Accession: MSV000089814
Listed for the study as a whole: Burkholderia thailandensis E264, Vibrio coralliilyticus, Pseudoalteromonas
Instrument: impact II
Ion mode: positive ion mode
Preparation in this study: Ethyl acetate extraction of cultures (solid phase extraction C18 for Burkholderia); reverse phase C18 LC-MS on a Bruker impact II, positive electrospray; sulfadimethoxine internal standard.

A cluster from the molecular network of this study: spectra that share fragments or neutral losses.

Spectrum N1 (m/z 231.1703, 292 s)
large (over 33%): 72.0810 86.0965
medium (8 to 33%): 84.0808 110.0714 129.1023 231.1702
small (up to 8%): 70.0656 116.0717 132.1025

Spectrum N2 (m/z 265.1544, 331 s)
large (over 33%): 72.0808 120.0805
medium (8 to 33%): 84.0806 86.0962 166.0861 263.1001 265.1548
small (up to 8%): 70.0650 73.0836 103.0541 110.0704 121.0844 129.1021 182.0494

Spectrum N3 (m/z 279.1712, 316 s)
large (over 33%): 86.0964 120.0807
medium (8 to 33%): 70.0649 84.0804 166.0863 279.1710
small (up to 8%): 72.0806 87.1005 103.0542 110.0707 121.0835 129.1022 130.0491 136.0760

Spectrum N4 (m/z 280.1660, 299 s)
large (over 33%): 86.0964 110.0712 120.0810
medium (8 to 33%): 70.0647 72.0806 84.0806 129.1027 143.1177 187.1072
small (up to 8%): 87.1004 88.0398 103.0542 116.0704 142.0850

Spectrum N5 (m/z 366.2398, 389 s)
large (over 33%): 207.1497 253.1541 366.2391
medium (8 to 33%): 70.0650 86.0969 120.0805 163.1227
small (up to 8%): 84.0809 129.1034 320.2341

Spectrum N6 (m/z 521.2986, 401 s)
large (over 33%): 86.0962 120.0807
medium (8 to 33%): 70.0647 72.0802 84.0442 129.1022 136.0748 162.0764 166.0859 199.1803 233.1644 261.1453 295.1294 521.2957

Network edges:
N3 vs N2: delta m/z 14.0168, +CH2
N3 vs N1: delta m/z 48.0009, +C4
N6 vs N3: delta m/z 242.1275, +C11H18N2O4
N4 vs N3: delta m/z 0.9949, +N -CH
N5 vs N3: delta m/z 87.0686, +C4H9NO

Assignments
N2: Tentative: Valylphenylalanine (C14H20N2O3, [M+H]+), CC(C)C(N)C(=O)NC(Cc1ccccc1)C(=O)O, or a close isomer.
N3: C15H22N2O3, seen as [M+H]+. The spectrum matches H-Leu-Phe-OH, CC(C)CC(N)C(=O)NC(Cc1ccccc1)C(=O)O (MSI level 2). Stereochemistry is not determined.
N1: Ion C11H23N2O3+, likely [M+H]+ of C11H22N2O3; structure open.
N6: Ion C26H41N4O7+, likely [M+H]+ of C26H40N4O7; structure open.
N4: The ion is C14H22N3O3+.
N5: Ion C19H32N3O4+, likely [M+H]+ of C19H31N3O4; structure open. Likely class: Carboxylic acids and derivatives.
